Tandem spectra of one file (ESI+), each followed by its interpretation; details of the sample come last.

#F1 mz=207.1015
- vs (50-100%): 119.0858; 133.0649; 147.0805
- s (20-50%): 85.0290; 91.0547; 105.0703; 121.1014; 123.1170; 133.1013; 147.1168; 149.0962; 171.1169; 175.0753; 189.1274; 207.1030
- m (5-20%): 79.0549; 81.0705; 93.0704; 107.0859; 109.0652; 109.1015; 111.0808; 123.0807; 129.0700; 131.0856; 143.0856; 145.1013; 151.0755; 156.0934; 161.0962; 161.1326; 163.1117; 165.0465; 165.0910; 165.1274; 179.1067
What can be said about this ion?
The ion is C12H15O3+. tR 453 s.
Peak formulas, by exact mass: 207.1030 precursor; 179.1067 C11H15O2+ loss of CO; 175.0753 C11H11O2+ loss of CH4O; 165.0910 C10H13O2+ loss of C2H2O; 163.1117 C11H15O+ loss of CO2; 161.0962 C11H13O+ loss of CH2O2; 151.0755 C9H11O2+ loss of C3H4O; 149.0962 C10H13O+ loss of C2H2O2; 147.0805 C10H11O+ loss of C2H4O2; 145.1013 C11H13+ loss of CH2O3; 143.0856 C11H11+ loss of CH2O2 + H2O; 133.1013 C10H13+ loss of C2H2O3; 133.0649 C9H9O+ loss of C3H6O2; 131.0856 C10H11+ loss of C2H4O3; 129.0700 C10H9+ loss of C2H6O3; 123.1170 C9H15+ loss of C3O3; 123.0807 C8H11O+ loss of C4H4O2; 121.1014 C9H13+ loss of C3H2O3; 119.0858 C9H11+ loss of C3H4O3; 111.0808 C7H11O+ loss of C5H4O2; 109.1015 C8H13+ loss of C4H2O3; 109.0652 C7H9O+ loss of C5H6O2; 107.0859 C8H11+; 105.0703 C8H9+; 93.0704 C7H9+; 91.0547 C7H7+; 85.0290 C4H5O2+; 81.0705 C6H9+; 79.0549 C6H7+

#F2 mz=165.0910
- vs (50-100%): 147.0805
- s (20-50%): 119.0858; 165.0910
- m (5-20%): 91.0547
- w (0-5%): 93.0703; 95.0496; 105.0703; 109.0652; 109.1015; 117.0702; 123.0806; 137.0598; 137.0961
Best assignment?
The ion is C10H13O2+. tR 461 s.
Peak formulas, by exact mass: 165.0910 precursor; 147.0805 C10H11O+ loss of H2O; 119.0858 C9H11+ loss of CH2O2; 105.0703 C8H9+ loss of C2H4O2; 91.0547 C7H7+ loss of C3H6O2

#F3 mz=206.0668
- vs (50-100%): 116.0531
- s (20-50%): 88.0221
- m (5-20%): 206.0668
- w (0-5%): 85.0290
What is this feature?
Ion C8H16NOS2+, likely [M+H]+ of C8H15NOS2; structure open. tR 464 s.
Peak formulas, by exact mass: 206.0668 precursor; 116.0531 C5H10NS+ loss of C3H6OS; 88.0221 C3H6NS+

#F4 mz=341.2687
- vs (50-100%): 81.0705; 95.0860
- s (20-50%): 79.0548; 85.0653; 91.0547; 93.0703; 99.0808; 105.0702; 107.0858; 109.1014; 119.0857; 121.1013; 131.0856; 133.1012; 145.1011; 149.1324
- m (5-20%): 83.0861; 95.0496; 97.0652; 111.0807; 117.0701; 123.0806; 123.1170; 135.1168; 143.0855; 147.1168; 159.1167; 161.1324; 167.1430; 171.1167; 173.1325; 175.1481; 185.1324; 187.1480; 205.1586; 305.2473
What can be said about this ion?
Ion C20H37O4+, likely [M+H]+ of C20H36O4; structure open. tR 468 s.
Peak formulas, by exact mass: 305.2473 C20H33O2+ loss of 2 H2O; 187.1480 C14H19+; 185.1324 C14H17+; 175.1481 C13H19+; 173.1325 C13H17+; 171.1167 C13H15+; 167.1430 C11H19O+; 161.1324 C12H17+; 159.1167 C12H15+; 149.1324 C11H17+; 147.1168 C11H15+; 145.1011 C11H13+; 143.0855 C11H11+; 135.1168 C10H15+; 133.1012 C10H13+; 131.0856 C10H11+; 123.1170 C9H15+; 123.0806 C8H11O+; 121.1013 C9H13+; 119.0857 C9H11+; 117.0701 C9H9+; 111.0807 C7H11O+; 109.1014 C8H13+; 107.0858 C8H11+; 105.0702 C8H9+; 99.0808 C6H11O+; 97.0652 C6H9O+; 95.0860 C7H11+; 95.0496 C6H7O+; 93.0703 C7H9+; 91.0547 C7H7+; 85.0653 C5H9O+; 83.0861 C6H11+; 81.0705 C6H9+; 79.0548 C6H7+

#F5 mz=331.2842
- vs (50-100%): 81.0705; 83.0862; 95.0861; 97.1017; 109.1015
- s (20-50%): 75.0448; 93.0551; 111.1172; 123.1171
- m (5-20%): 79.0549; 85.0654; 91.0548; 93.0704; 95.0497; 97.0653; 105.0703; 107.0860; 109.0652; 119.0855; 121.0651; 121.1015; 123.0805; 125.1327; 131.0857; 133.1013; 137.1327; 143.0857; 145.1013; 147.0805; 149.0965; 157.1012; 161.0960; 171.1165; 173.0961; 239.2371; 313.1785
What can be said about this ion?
Ion C19H39O4+, likely [M+H]+ of C19H38O4; structure open. tR 470 s.
Peak formulas, by exact mass: 239.2371 C16H31O+ loss of C3H8O3; 149.0965 C10H13O+; 145.1013 C11H13+; 137.1327 C10H17+; 133.1013 C10H13+; 131.0857 C10H11+; 125.1327 C9H17+; 123.1171 C9H15+; 123.0805 C8H11O+; 121.1015 C9H13+; 121.0651 C8H9O+; 119.0855 C9H11+; 111.1172 C8H15+; 109.1015 C8H13+; 109.0652 C7H9O+; 107.0860 C8H11+; 105.0703 C8H9+; 97.1017 C7H13+; 97.0653 C6H9O+; 95.0861 C7H11+; 95.0497 C6H7O+; 93.0704 C7H9+; 93.0551 C3H9O3+; 91.0548 C7H7+; 85.0654 C5H9O+; 83.0862 C6H11+; 81.0705 C6H9+; 79.0549 C6H7+; 75.0448 C3H7O2+

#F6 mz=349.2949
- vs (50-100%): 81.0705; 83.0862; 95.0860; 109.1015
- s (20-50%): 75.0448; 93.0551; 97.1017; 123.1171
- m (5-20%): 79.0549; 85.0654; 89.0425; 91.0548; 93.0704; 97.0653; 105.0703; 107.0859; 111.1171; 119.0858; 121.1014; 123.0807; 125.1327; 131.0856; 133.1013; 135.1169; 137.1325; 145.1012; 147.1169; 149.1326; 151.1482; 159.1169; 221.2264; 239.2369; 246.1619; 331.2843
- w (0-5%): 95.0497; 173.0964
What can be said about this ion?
Ion C19H41O5+, likely [M+H]+ of C19H40O5; structure open. tR 470 s.
Peak formulas, by exact mass: 331.2843 C19H39O4+ loss of H2O; 239.2369 C16H31O+; 221.2264 C16H29+; 159.1169 C12H15+; 151.1482 C11H19+; 149.1326 C11H17+; 147.1169 C11H15+; 145.1012 C11H13+; 137.1325 C10H17+; 135.1169 C10H15+; 133.1013 C10H13+; 131.0856 C10H11+; 125.1327 C9H17+; 123.1171 C9H15+; 123.0807 C8H11O+; 121.1014 C9H13+; 119.0858 C9H11+; 111.1171 C8H15+; 109.1015 C8H13+; 107.0859 C8H11+; 105.0703 C8H9+; 97.1017 C7H13+; 97.0653 C6H9O+; 95.0860 C7H11+; 95.0497 C6H7O+; 93.0704 C7H9+; 93.0551 C3H9O3+; 91.0548 C7H7+; 85.0654 C5H9O+; 83.0862 C6H11+; 81.0705 C6H9+; 79.0549 C6H7+; 75.0448 C3H7O2+

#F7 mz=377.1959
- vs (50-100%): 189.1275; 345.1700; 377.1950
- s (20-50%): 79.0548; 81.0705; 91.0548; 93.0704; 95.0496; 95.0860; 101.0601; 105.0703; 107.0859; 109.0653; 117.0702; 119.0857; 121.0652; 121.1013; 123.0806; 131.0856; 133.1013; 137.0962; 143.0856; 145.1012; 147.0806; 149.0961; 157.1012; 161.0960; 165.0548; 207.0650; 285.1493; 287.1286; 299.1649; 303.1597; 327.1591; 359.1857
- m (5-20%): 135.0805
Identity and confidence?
The ion is C21H29O6+. tR 476 s.
Peak formulas, by exact mass: 377.1950 precursor; 359.1857 C21H27O5+ loss of H2O; 345.1700 C20H25O5+ loss of CH4O; 327.1591 C20H23O4+ loss of CH6O2; 303.1597 C18H23O4+ loss of C3H6O2; 299.1649 C19H23O3+ loss of C2H6O3; 287.1286 C17H19O4+ loss of C4H10O2; 285.1493 C18H21O3+ loss of C3H8O3; 207.0650 C11H11O4+; 189.1275 C13H17O+; 165.0548 C9H9O3+; 161.0960 C11H13O+; 157.1012 C12H13+; 149.0961 C10H13O+; 147.0806 C10H11O+; 145.1012 C11H13+; 143.0856 C11H11+; 137.0962 C9H13O+; 135.0805 C9H11O+; 133.1013 C10H13+; 131.0856 C10H11+; 123.0806 C8H11O+; 121.1013 C9H13+; 121.0652 C8H9O+; 119.0857 C9H11+; 117.0702 C9H9+; 109.0653 C7H9O+; 107.0859 C8H11+; 105.0703 C8H9+; 101.0601 C5H9O2+; 95.0860 C7H11+; 95.0496 C6H7O+; 93.0704 C7H9+; 91.0548 C7H7+; 81.0705 C6H9+; 79.0548 C6H7+

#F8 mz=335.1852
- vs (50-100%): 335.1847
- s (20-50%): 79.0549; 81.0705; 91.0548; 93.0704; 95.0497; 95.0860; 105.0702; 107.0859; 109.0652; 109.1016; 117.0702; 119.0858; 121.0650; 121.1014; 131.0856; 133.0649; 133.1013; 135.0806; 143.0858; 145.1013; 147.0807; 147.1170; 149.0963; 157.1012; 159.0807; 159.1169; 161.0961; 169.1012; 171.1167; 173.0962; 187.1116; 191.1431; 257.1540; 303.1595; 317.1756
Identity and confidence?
The ion is C19H27O5+. tR 476 s.
Peak formulas, by exact mass: 335.1847 precursor; 317.1756 C19H25O4+ loss of H2O; 303.1595 C18H23O4+ loss of CH4O; 257.1540 C17H21O2+ loss of C2H6O3; 191.1431 C13H19O+; 187.1116 C13H15O+; 173.0962 C12H13O+; 171.1167 C13H15+; 169.1012 C13H13+; 161.0961 C11H13O+; 159.1169 C12H15+; 159.0807 C11H11O+; 157.1012 C12H13+; 149.0963 C10H13O+; 147.1170 C11H15+; 147.0807 C10H11O+; 145.1013 C11H13+; 143.0858 C11H11+; 135.0806 C9H11O+; 133.1013 C10H13+; 133.0649 C9H9O+; 131.0856 C10H11+; 121.1014 C9H13+; 121.0650 C8H9O+; 119.0858 C9H11+; 117.0702 C9H9+; 109.1016 C8H13+; 109.0652 C7H9O+; 107.0859 C8H11+; 105.0702 C8H9+; 95.0860 C7H11+; 95.0497 C6H7O+; 93.0704 C7H9+; 91.0548 C7H7+; 81.0705 C6H9+; 79.0549 C6H7+

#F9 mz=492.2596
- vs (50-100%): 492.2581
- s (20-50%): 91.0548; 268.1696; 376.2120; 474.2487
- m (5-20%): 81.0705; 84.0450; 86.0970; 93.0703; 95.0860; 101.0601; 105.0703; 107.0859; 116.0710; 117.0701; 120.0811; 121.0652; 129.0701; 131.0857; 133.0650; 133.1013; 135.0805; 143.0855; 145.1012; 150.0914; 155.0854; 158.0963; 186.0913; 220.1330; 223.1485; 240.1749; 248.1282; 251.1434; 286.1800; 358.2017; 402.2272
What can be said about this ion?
Best ion formula, uncertain: C26H38NO8+. tR 478 s.
Peak formulas, by exact mass: 492.2581 precursor; 474.2487 C26H36NO7+ loss of H2O; 402.2272 C23H32NO5+ loss of C3H6O3; 376.2120 C21H30NO5+; 358.2017 C21H28NO4+; 286.1800 C18H24NO2+; 268.1696 C18H22NO+; 251.1434 C18H19O+; 248.1282 C14H18NO3+; 240.1749 C17H22N+; 223.1485 C17H19+; 220.1330 C13H18NO2+; 186.0913 C12H12NO+; 158.0963 C11H12N+; 155.0854 C12H11+; 150.0914 C9H12NO+; 145.1012 C11H13+; 143.0855 C11H11+; 135.0805 C9H11O+; 133.1013 C10H13+; 133.0650 C9H9O+; 131.0857 C10H11+; 129.0701 C10H9+; 121.0652 C8H9O+; 117.0701 C9H9+; 116.0710 C5H10NO2+; 107.0859 C8H11+; 105.0703 C8H9+; 101.0601 C5H9O2+; 95.0860 C7H11+; 93.0703 C7H9+; 91.0548 C7H7+; 86.0970 C5H12N+; 84.0450 C4H6NO+; 81.0705 C6H9+

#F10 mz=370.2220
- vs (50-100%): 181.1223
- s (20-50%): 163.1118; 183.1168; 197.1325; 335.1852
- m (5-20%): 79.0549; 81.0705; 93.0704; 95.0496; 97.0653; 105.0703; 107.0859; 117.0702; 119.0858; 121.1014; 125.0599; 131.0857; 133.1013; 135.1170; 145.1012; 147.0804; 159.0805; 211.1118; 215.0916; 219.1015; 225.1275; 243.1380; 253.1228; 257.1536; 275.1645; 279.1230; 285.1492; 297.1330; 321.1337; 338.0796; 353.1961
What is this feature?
Ion C19H32NO6+, likely [M+NH4]+ of C19H28O6; structure open. tR 478 s.
Peak formulas, by exact mass: 353.1961 C19H29O6+ loss of NH3; 335.1852 C19H27O5+ loss of H2O + NH3; 297.1330 C15H21O6+ loss of C4H11N; 285.1492 C18H21O3+ loss of CH11NO3; 275.1645 C17H23O3+ loss of C2H9NO3; 257.1536 C17H21O2+; 253.1228 C17H17O2+; 243.1380 C16H19O2+; 225.1275 C16H17O+; 215.0916 C10H15O5+; 197.1325 C15H17+; 183.1168 C14H15+; 181.1223 C11H17O2+; 163.1118 C11H15O+; 159.0805 C11H11O+; 147.0804 C10H11O+; 145.1012 C11H13+; 135.1170 C10H15+; 133.1013 C10H13+; 131.0857 C10H11+; 125.0599 C7H9O2+; 121.1014 C9H13+; 119.0858 C9H11+; 117.0702 C9H9+; 107.0859 C8H11+; 105.0703 C8H9+; 97.0653 C6H9O+; 95.0496 C6H7O+; 93.0704 C7H9+; 81.0705 C6H9+; 79.0549 C6H7+

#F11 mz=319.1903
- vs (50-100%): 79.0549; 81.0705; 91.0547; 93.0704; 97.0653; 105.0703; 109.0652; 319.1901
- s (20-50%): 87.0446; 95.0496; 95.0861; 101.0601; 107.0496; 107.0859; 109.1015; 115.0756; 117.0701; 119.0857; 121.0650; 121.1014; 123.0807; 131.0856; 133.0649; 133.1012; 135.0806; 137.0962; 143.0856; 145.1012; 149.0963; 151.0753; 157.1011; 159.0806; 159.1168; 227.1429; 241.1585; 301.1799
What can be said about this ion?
Ion C19H27O4+, likely [M+H]+ of C19H26O4; structure open. tR 481 s.
Peak formulas, by exact mass: 319.1901 precursor; 301.1799 C19H25O3+ loss of H2O; 241.1585 C17H21O+ loss of C2H6O3; 227.1429 C16H19O+ loss of C3H8O3; 159.1168 C12H15+; 159.0806 C11H11O+; 157.1011 C12H13+; 151.0753 C9H11O2+; 149.0963 C10H13O+; 145.1012 C11H13+; 143.0856 C11H11+; 137.0962 C9H13O+; 135.0806 C9H11O+; 133.1012 C10H13+; 133.0649 C9H9O+; 131.0856 C10H11+; 123.0807 C8H11O+; 121.1014 C9H13+; 121.0650 C8H9O+; 119.0857 C9H11+; 117.0701 C9H9+; 115.0756 C6H11O2+; 109.1015 C8H13+; 109.0652 C7H9O+; 107.0859 C8H11+; 107.0496 C7H7O+; 105.0703 C8H9+; 101.0601 C5H9O2+; 97.0653 C6H9O+; 95.0861 C7H11+; 95.0496 C6H7O+; 93.0704 C7H9+; 91.0547 C7H7+; 87.0446 C4H7O2+; 81.0705 C6H9+; 79.0549 C6H7+

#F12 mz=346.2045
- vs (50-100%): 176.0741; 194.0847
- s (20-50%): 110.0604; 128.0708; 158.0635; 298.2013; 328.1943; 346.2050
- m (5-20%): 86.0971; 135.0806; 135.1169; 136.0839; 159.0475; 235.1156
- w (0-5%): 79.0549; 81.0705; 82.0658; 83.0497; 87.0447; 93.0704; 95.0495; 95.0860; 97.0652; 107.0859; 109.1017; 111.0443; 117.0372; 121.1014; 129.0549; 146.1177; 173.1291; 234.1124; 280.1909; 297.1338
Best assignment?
Best ion formula, uncertain: C17H32NO4S+. tR 481 s.
Peak formulas, by exact mass: 346.2050 precursor; 328.1943 C17H30NO3S+ loss of H2O; 298.2013 C16H28NO4+ loss of CH4S; 235.1156 C14H19OS+; 194.0847 C7H16NO3S+; 176.0741 C7H14NO2S+; 159.0475 C7H11O2S+; 158.0635 C7H12NOS+; 135.1169 C10H15+; 135.0806 C9H11O+; 129.0549 C6H9O3+; 128.0708 C6H10NO2+; 110.0604 C6H8NO+; 107.0859 C8H11+; 93.0704 C7H9+; 86.0971 C5H12N+

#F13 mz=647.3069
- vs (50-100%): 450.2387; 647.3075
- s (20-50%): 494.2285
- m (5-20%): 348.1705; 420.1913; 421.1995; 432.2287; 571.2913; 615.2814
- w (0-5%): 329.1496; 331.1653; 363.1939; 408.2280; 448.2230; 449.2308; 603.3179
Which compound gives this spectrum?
Ion C35H43N4O8+, likely [M+H]+ of C35H42N4O8; structure open. Class: Tetrapyrroles and derivatives. tR 483 s.
Peak formulas, by exact mass: 647.3075 precursor; 615.2814 C34H39N4O7+ loss of CH4O; 571.2913 C33H39N4O5+ loss of C2H4O3; 494.2285 C27H32N3O6+; 450.2387 C26H32N3O4+; 448.2230 C26H30N3O4+; 432.2287 C26H30N3O3+; 420.1913 C24H26N3O4+; 408.2280 C24H30N3O3+; 348.1705 C21H22N3O2+; 331.1653 C18H23N2O4+

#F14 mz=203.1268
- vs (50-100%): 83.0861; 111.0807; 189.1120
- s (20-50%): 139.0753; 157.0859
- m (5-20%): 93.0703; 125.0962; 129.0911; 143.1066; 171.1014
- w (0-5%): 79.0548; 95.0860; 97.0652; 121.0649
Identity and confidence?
Ion C10H19O4+, likely [M+H]+ of C10H18O4; structure open. Class: Fatty Acyls. tR 485 s.
Structure candidates for C10H18O4 [M+H]+, most likely first: 8-ethoxy-8-oxooctanoic acid, CCOC(=O)CCCCCCC(=O)O (18%); Dimethyl suberate, COC(=O)CCCCCCC(=O)OC (13%); Sebacic acid, O=C(O)CCCCCCCCC(=O)O (9%); COC(=O)CCCCCCCC(=O)O (8%); something else (52%)
Peak formulas, by exact mass: 189.1120 C9H17O4+ loss of CH2; 171.1014 C9H15O3+ loss of CH4O; 157.0859 C8H13O3+ loss of C2H6O; 143.1066 C8H15O2+ loss of C2H4O2; 139.0753 C8H11O2+ loss of C2H8O2; 129.0911 C7H13O2+ loss of C3H6O2; 125.0962 C8H13O+ loss of C2H6O3; 121.0649 C8H9O+ loss of C2H10O3; 111.0807 C7H11O+ loss of C3H8O3; 95.0860 C7H11+; 93.0703 C7H9+; 83.0861 C6H11+

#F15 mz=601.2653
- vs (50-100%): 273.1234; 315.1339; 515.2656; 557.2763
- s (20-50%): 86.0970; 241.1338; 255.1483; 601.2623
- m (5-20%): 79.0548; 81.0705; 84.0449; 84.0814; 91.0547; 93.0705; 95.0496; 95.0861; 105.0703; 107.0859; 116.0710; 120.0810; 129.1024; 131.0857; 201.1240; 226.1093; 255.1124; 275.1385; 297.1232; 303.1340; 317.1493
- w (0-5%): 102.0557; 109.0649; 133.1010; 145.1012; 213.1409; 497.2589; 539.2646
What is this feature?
Ion C33H37N4O7+, likely [M+H]+ of C33H36N4O7; structure open. Class: Tetrapyrroles and derivatives. tR 487 s.
Peak formulas, by exact mass: 601.2623 precursor; 557.2763 C32H37N4O5+ loss of CO2; 539.2646 C32H35N4O4+ loss of CH2O3; 515.2656 C30H35N4O4+ loss of C3H2O3; 317.1493 C17H21N2O4+; 315.1339 C17H19N2O4+; 303.1340 C16H19N2O4+; 297.1232 C17H17N2O3+; 275.1385 C15H19N2O3+; 273.1234 C15H17N2O3+; 255.1124 C15H15N2O2+; 241.1338 C15H17N2O+; 201.1240 C9H17N2O3+; 145.1012 C11H13+; 133.1010 C10H13+; 131.0857 C10H11+; 129.1024 C6H13N2O+; 116.0710 C5H10NO2+; 109.0649 C7H9O+; 107.0859 C8H11+; 105.0703 C8H9+; 102.0557 C4H8NO2+; 95.0861 C7H11+; 95.0496 C6H7O+; 93.0705 C7H9+; 91.0547 C7H7+; 86.0970 C5H12N+; 84.0814 C5H10N+; 84.0449 C4H6NO+; 81.0705 C6H9+; 79.0548 C6H7+

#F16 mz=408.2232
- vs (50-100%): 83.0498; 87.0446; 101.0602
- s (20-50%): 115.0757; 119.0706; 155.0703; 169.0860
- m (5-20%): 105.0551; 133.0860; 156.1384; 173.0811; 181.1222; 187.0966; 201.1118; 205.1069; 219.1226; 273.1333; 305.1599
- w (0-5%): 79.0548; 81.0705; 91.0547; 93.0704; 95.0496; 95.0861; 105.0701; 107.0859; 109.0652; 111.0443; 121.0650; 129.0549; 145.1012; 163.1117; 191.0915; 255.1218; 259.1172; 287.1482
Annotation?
Ion C18H34NO9+, likely [M+NH4]+ of C18H30O9; structure open. tR 488 s.
Peak formulas, by exact mass: 305.1599 C14H25O7+; 273.1333 C13H21O6+; 219.1226 C10H19O5+; 205.1069 C9H17O5+; 201.1118 C10H17O4+; 191.0915 C8H15O5+; 187.0966 C9H15O4+; 181.1222 C11H17O2+; 173.0811 C8H13O4+; 169.0860 C9H13O3+; 156.1384 C9H18NO+; 155.0703 C8H11O3+; 133.0860 C6H13O3+; 119.0706 C5H11O3+; 115.0757 C6H11O2+; 105.0551 C4H9O3+; 101.0602 C5H9O2+; 87.0446 C4H7O2+; 83.0498 C5H7O+

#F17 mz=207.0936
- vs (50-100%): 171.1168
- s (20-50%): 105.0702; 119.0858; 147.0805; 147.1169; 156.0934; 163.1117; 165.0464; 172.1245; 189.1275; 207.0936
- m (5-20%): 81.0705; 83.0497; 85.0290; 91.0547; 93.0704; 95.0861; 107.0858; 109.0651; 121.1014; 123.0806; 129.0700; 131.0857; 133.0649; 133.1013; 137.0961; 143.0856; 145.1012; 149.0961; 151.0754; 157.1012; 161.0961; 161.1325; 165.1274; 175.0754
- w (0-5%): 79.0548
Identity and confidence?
The ion is C13H16Cl+. This ion alone may not settle the call. tR 489 s.
Peak formulas, by exact mass: 207.0936 precursor; 172.1245 C13H16+•; 171.1168 C13H15+ loss of HCl; 165.0464 C10H10Cl+ loss of C3H6; 157.1012 C12H13+ loss of CH3Cl; 147.1169 C11H15+ loss of C2HCl; 145.1012 C11H13+ loss of C2H3Cl; 143.0856 C11H11+ loss of C2H5Cl; 133.1013 C10H13+ loss of C3H3Cl; 131.0857 C10H11+ loss of C3H5Cl; 129.0700 C10H9+ loss of C3H7Cl; 121.1014 C9H13+ loss of C4H3Cl; 119.0858 C9H11+ loss of C4H5Cl; 107.0858 C8H11+; 105.0702 C8H9+; 95.0861 C7H11+; 93.0704 C7H9+; 91.0547 C7H7+; 81.0705 C6H9+; 79.0548 C6H7+

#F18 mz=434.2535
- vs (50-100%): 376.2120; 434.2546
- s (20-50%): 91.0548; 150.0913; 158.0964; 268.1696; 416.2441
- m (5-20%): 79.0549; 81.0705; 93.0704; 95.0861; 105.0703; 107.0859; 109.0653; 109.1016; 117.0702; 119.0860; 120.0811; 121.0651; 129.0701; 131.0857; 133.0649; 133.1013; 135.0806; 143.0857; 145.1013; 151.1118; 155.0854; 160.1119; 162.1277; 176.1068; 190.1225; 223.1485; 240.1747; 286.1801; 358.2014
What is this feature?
Ion C24H36NO6+, likely [M+H]+ of C24H35NO6; structure open. tR 493 s.
Peak formulas, by exact mass: 434.2546 precursor; 416.2441 C24H34NO5+ loss of H2O; 376.2120 C21H30NO5+ loss of C3H6O; 358.2014 C21H28NO4+ loss of C3H8O2; 286.1801 C18H24NO2+; 268.1696 C18H22NO+; 240.1747 C17H22N+; 223.1485 C17H19+; 190.1225 C12H16NO+; 176.1068 C11H14NO+; 162.1277 C11H16N+; 160.1119 C11H14N+; 158.0964 C11H12N+; 155.0854 C12H11+; 151.1118 C10H15O+; 150.0913 C9H12NO+; 145.1013 C11H13+; 143.0857 C11H11+; 135.0806 C9H11O+; 133.1013 C10H13+; 133.0649 C9H9O+; 131.0857 C10H11+; 129.0701 C10H9+; 121.0651 C8H9O+; 119.0860 C9H11+; 117.0702 C9H9+; 109.1016 C8H13+; 109.0653 C7H9O+; 107.0859 C8H11+; 105.0703 C8H9+; 95.0861 C7H11+; 93.0704 C7H9+; 91.0548 C7H7+; 81.0705 C6H9+; 79.0549 C6H7+

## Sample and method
Source given for the study: Lingulodinium
MS platform: Q Exactive
Preparation in this study: PPL solid-phase extraction of seawater DOM and sea spray aerosol samples; untargeted LC-MS/MS on a Q Exactive in positive mode.
Method: positive mode
Setting: coastal pier, red tide bloom
Material: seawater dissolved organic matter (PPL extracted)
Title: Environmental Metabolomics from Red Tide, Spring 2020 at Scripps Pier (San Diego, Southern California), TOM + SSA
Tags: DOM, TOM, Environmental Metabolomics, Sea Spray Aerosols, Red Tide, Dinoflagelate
